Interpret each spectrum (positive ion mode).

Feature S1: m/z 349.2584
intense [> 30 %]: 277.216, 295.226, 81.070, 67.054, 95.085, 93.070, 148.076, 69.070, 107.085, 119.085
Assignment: Ion C18H37O6+, likely [M+H]+ of C18H36O6; structure open. Likely class: Fatty Acyls. Retention 302 s.
Chance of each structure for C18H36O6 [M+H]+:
  9,10,12,13-Tetrahydroxyoctadecanoic acid, CCCCCC(O)C(O)CC(O)C(O)CCCCCCCC(=O)O, p=0.19
  O=C(O)CCCCCCCC(O)CCC(O)C(O)CCCCCO (in silico), p=0.05
  something else, p=0.76
Peak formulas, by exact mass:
  m/z 67.054 C5H7+
  m/z 69.070 C5H9+
  m/z 81.070 C6H9+
  m/z 93.070 C7H9+
  m/z 95.085 C7H11+
  m/z 107.085 C8H11+
  m/z 119.085 C9H11+
  m/z 277.216 C18H29O2+ (loss of H8O4)
  m/z 295.226 C18H31O3+ (loss of 3 H2O)

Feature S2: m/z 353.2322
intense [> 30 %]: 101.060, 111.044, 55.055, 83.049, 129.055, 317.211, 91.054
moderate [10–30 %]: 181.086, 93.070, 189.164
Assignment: Composition C20H33O5+; not identified further. Retention 304 s.
Peak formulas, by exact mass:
  m/z 55.055 C4H7+
  m/z 83.049 C5H7O+
  m/z 91.054 C7H7+
  m/z 93.070 C7H9+
  m/z 101.060 C5H9O2+
  m/z 111.044 C6H7O2+
  m/z 129.055 C6H9O3+
  m/z 181.086 C10H13O3+
  m/z 189.164 C14H21+
  m/z 317.211 C20H29O3+ (loss of 2 H2O)

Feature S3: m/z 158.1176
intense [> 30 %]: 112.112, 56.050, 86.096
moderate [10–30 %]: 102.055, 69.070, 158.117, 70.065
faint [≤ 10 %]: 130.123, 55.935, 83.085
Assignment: Ion C8H16NO2+, likely [M+H]+ of C8H15NO2; structure open. Retention 302 s.
Chance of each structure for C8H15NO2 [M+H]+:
  2-(ethenylamino)-4-methylpentanoic acid, C=CNC(CC(C)C)C(=O)O, p=0.13
  2-methyl-4-(2-methylpropyl)-1,3-oxazolidin-5-one, CC(C)CC1NC(C)OC1=O, p=0.04
  something else, p=0.83
Peak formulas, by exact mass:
  m/z 56.050 C3H6N+
  m/z 69.070 C5H9+ (loss of C3H7NO2)
  m/z 70.065 C4H8N+ (loss of C4H8O2)
  m/z 86.096 C5H12N+ (loss of C3H4O2)
  m/z 102.055 C4H8NO2+ (loss of C4H8)
  m/z 112.112 C7H14N+ (loss of CH2O2)
  m/z 130.123 C7H16NO+ (loss of CO)
  m/z 158.117 C8H16NO2+ precursor

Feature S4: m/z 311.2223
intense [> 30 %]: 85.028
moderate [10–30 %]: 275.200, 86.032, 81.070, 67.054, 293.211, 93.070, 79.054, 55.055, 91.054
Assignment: Composition C18H31O4+; not identified further. Retention 304 s.
Peak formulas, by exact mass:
  m/z 55.055 C4H7+
  m/z 67.054 C5H7+
  m/z 79.054 C6H7+
  m/z 81.070 C6H9+
  m/z 85.028 C4H5O2+
  m/z 91.054 C7H7+
  m/z 93.070 C7H9+
  m/z 275.200 C18H27O2+ (loss of 2 H2O)
  m/z 293.211 C18H29O3+ (loss of H2O)

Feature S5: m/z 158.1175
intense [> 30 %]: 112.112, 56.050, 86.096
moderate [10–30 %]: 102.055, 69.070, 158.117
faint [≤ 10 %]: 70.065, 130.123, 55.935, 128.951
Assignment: Ion C8H16NO2+, likely [M+H]+ of C8H15NO2; structure open. Retention 298 s.
Chance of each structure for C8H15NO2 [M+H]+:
  2-(ethenylamino)-4-methylpentanoic acid, C=CNC(CC(C)C)C(=O)O, p=0.13
  2-methyl-4-(2-methylpropyl)-1,3-oxazolidin-5-one, CC(C)CC1NC(C)OC1=O, p=0.04
  something else, p=0.83
Peak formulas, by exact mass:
  m/z 56.050 C3H6N+
  m/z 69.070 C5H9+ (loss of C3H7NO2)
  m/z 70.065 C4H8N+ (loss of C4H8O2)
  m/z 86.096 C5H12N+ (loss of C3H4O2)
  m/z 102.055 C4H8NO2+ (loss of C4H8)
  m/z 112.112 C7H14N+ (loss of CH2O2)
  m/z 130.123 C7H16NO+ (loss of CO)
  m/z 158.117 C8H16NO2+ precursor

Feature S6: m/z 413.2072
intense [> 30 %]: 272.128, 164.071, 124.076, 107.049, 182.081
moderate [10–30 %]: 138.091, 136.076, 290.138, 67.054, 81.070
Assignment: Best ion formula, uncertain: C23H29N2O5+. Retention 302 s.
Peak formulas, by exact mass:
  m/z 67.054 C5H7+
  m/z 81.070 C6H9+
  m/z 107.049 C7H7O+
  m/z 124.076 C7H10NO+
  m/z 136.076 C8H10NO+
  m/z 138.091 C8H12NO+
  m/z 164.071 C9H10NO2+
  m/z 182.081 C9H12NO3+
  m/z 272.128 C16H18NO3+
  m/z 290.138 C16H20NO4+

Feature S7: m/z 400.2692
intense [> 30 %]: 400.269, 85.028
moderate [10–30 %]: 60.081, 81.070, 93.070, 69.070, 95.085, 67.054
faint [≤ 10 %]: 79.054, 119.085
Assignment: Lipid: CAR 14:2;O2 (C21H37NO6, [M+H]+). Retention 308 s.
Peak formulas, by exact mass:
  m/z 60.081 C3H10N+
  m/z 67.054 C5H7+
  m/z 69.070 C5H9+
  m/z 79.054 C6H7+
  m/z 81.070 C6H9+
  m/z 85.028 C4H5O2+
  m/z 93.070 C7H9+
  m/z 95.085 C7H11+
  m/z 119.085 C9H11+
  m/z 400.269 C21H38NO6+ precursor

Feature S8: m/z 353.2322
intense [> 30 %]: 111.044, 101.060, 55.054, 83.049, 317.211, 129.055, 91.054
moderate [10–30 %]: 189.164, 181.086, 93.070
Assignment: Composition C20H33O5+; not identified further. Retention 307 s.
Peak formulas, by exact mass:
  m/z 55.054 C4H7+
  m/z 83.049 C5H7O+
  m/z 91.054 C7H7+
  m/z 93.070 C7H9+
  m/z 101.060 C5H9O2+
  m/z 111.044 C6H7O2+
  m/z 129.055 C6H9O3+
  m/z 181.086 C10H13O3+
  m/z 189.164 C14H21+
  m/z 317.211 C20H29O3+ (loss of 2 H2O)

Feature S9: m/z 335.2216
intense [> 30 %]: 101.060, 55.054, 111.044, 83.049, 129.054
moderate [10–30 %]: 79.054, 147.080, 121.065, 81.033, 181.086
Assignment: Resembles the [M+H]+ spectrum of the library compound (CCC=CCC(O)C=CC1C(O)CC2OC(=CCCCC(=O)O)CC21, m/z 351.2166); the precursor differs by -O. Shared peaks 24, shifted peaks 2. That gives C20H30O4 ([M+H]+). Treat the relationship as a lead only. Retention 308 s.
Peak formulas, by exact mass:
  m/z 55.054 C4H7+
  m/z 79.054 C6H7+
  m/z 83.049 C5H7O+
  m/z 101.060 C5H9O2+
  m/z 111.044 C6H7O2+
  m/z 121.065 C8H9O+
  m/z 129.054 C6H9O3+
  m/z 147.080 C10H11O+
  m/z 181.086 C10H13O3+

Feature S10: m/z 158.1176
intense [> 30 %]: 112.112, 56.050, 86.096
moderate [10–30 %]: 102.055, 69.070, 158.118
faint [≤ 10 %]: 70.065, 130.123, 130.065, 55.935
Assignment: Ion C8H16NO2+, likely [M+H]+ of C8H15NO2; structure open. Retention 306 s.
Chance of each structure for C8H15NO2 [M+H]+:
  2-(ethenylamino)-4-methylpentanoic acid, C=CNC(CC(C)C)C(=O)O, p=0.13
  2-methyl-4-(2-methylpropyl)-1,3-oxazolidin-5-one, CC(C)CC1NC(C)OC1=O, p=0.04
  something else, p=0.83
Peak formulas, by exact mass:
  m/z 56.050 C3H6N+
  m/z 69.070 C5H9+ (loss of C3H7NO2)
  m/z 70.065 C4H8N+ (loss of C4H8O2)
  m/z 86.096 C5H12N+ (loss of C3H4O2)
  m/z 102.055 C4H8NO2+ (loss of C4H8)
  m/z 112.112 C7H14N+ (loss of CH2O2)
  m/z 130.123 C7H16NO+ (loss of CO)
  m/z 158.118 C8H16NO2+ precursor

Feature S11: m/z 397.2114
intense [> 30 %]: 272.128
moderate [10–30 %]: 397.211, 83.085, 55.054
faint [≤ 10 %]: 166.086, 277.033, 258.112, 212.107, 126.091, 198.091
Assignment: Composition C23H29N2O4+; not identified further. Retention 307 s.
Peak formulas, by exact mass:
  m/z 55.054 C4H7+
  m/z 83.085 C6H11+
  m/z 126.091 C7H12NO+
  m/z 166.086 C9H12NO2+
  m/z 198.091 C13H12NO+
  m/z 212.107 C14H14NO+
  m/z 258.112 C15H16NO3+
  m/z 272.128 C16H18NO3+
  m/z 397.211 C23H29N2O4+ precursor

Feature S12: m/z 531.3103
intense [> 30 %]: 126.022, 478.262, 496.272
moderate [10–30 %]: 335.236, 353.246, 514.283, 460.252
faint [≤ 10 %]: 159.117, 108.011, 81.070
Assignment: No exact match. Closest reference: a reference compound, CC(CCC(=O)O)C1CCC2C3C(O)CC4CC(NCCS(=O)(=O)O)CCC4(C)C3CC(O)C12C ([M+NH4]+ 533.3255), shifted by -2.0157 (-H2). (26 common, 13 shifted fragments) Likely C26H43NO7S, observed as [M+NH4]+. Reads as two fewer hydrogens (one more ring or double bond). The formula is firmer than the structure. Retention 303 s.
Peak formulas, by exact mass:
  m/z 81.070 C6H9+
  m/z 108.011 C2H6NO2S+
  m/z 126.022 C2H8NO3S+
  m/z 159.117 C12H15+
  m/z 460.252 C26H38NO4S+ (loss of H9NO3)
  m/z 478.262 C26H40NO5S+ (loss of 2 H2O + NH3)
  m/z 496.272 C26H42NO6S+ (loss of H2O + NH3)
  m/z 514.283 C26H44NO7S+ (loss of NH3)

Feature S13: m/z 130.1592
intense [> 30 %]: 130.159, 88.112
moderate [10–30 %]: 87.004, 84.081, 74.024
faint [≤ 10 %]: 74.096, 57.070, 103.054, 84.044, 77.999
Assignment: Composition C8H20N+; not identified further. Retention 308 s.
Peak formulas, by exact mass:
  m/z 57.070 C4H9+ (loss of C4H11N)
  m/z 74.096 C4H12N+ (loss of C4H8)
  m/z 88.112 C5H14N+ (loss of C3H6)
  m/z 130.159 C8H20N+ precursor

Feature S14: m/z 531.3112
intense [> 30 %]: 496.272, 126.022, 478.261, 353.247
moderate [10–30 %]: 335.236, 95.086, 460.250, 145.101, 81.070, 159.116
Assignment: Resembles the [M+NH4]+ spectrum of a known compound (CC(CCC(=O)O)C1CCC2C3C(O)CC4CC(NCCS(=O)(=O)O)CCC4(C)C3CC(O)C12C, m/z 533.3255); the precursor differs by -H2. (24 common, 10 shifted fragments) Ion C26H47N2O7S+, neutral C26H43NO7S. The scaffold is a hypothesis. Retention 299 s.
Peak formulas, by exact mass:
  m/z 81.070 C6H9+
  m/z 95.086 C7H11+
  m/z 126.022 C2H8NO3S+
  m/z 145.101 C11H13+
  m/z 159.116 C12H15+
  m/z 460.250 C26H38NO4S+ (loss of H9NO3)
  m/z 478.261 C26H40NO5S+ (loss of 2 H2O + NH3)
  m/z 496.272 C26H42NO6S+ (loss of H2O + NH3)

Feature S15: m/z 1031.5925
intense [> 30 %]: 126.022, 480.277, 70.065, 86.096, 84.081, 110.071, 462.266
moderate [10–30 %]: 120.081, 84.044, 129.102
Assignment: Composition C52H91N2O14S2+; not identified further. Likely class: Steroids and steroid derivatives. Retention 300 s.
Chance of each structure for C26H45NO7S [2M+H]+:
  taurohyocholic acid, CC(CCC(=O)NCCS(=O)(=O)O)C1CCC2C3C(O)C(O)C4CC(O)CCC4(C)C3CCC12C, p=0.30
  something else, p=0.70
Peak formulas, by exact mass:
  m/z 70.065 C4H8N+
  m/z 84.044 C4H6NO+
  m/z 84.081 C5H10N+
  m/z 86.096 C5H12N+
  m/z 120.081 C8H10N+
  m/z 126.022 C2H8NO3S+
  m/z 129.102 C6H13N2O+
  m/z 462.266 C26H40NO4S+

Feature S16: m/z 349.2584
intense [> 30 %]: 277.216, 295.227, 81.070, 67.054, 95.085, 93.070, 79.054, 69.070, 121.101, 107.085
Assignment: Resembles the [M+H]+ spectrum of FA 18:1;O2 (m/z 315.2530); the precursor differs by +H2O2. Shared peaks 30, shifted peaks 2. So [M+H]+ of C18H36O6. Treat the relationship as a lead only. Retention 306 s.
Peak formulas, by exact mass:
  m/z 67.054 C5H7+
  m/z 69.070 C5H9+
  m/z 79.054 C6H7+
  m/z 81.070 C6H9+
  m/z 93.070 C7H9+
  m/z 95.085 C7H11+
  m/z 107.085 C8H11+
  m/z 121.101 C9H13+
  m/z 295.227 C18H31O3+ (loss of 3 H2O)

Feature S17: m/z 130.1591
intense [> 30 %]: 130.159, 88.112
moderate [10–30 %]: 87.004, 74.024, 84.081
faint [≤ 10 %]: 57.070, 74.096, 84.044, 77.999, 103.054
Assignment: Composition C8H20N+; not identified further. Likely class: Organonitrogen compounds. Retention 299 s.
Peak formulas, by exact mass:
  m/z 57.070 C4H9+ (loss of C4H11N)
  m/z 74.096 C4H12N+ (loss of C4H8)
  m/z 88.112 C5H14N+ (loss of C3H6)
  m/z 130.159 C8H20N+ precursor

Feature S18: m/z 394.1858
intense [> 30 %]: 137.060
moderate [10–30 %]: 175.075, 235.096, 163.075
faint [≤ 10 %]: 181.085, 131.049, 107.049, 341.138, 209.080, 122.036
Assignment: Ion C20H28NO7+, likely [M+NH4]+ of C20H24O7; structure open. Retention 300 s.
Peak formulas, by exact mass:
  m/z 107.049 C7H7O+
  m/z 131.049 C9H7O+
  m/z 137.060 C8H9O2+
  m/z 163.075 C10H11O2+
  m/z 175.075 C11H11O2+
  m/z 181.085 C10H13O3+
  m/z 235.096 C13H15O4+

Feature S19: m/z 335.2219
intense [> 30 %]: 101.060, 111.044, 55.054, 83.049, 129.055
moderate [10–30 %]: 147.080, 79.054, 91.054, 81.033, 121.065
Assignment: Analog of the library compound (CCC=CCC(O)C=CC1C(O)CC2OC(=CCCCC(=O)O)CC21); mass difference -15.9949, -O. (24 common, 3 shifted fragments) So [M+H]+ of C20H30O4. The scaffold is a hypothesis. Retention 304 s.
Peak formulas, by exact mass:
  m/z 55.054 C4H7+
  m/z 79.054 C6H7+
  m/z 83.049 C5H7O+
  m/z 91.054 C7H7+
  m/z 101.060 C5H9O2+
  m/z 111.044 C6H7O2+
  m/z 121.065 C8H9O+
  m/z 129.055 C6H9O3+
  m/z 147.080 C10H11O+

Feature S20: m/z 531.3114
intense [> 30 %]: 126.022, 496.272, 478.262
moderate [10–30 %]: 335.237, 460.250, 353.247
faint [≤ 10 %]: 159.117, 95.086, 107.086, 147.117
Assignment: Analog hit: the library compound | CC(CCC(=O)O)C1CCC2C3C(O)CC4CC(NCCS(=O)(=O)O)CCC4(C)C3CCC12C | [M+NH4]+ | delta +13.9793 | +O -H2. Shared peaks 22, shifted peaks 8. So [M+NH4]+ of C26H43NO7S. Suggests CH2 oxidized to a carbonyl. Treat the relationship as a lead only. Retention 307 s.
Peak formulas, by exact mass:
  m/z 95.086 C7H11+
  m/z 107.086 C8H11+
  m/z 126.022 C2H8NO3S+
  m/z 147.117 C11H15+
  m/z 159.117 C12H15+
  m/z 460.250 C26H38NO4S+ (loss of H9NO3)
  m/z 478.262 C26H40NO5S+ (loss of 2 H2O + NH3)
  m/z 496.272 C26H42NO6S+ (loss of H2O + NH3)

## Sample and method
Organism or sample type: Mus musculus
Mass spectrometer: Q Exactive
Study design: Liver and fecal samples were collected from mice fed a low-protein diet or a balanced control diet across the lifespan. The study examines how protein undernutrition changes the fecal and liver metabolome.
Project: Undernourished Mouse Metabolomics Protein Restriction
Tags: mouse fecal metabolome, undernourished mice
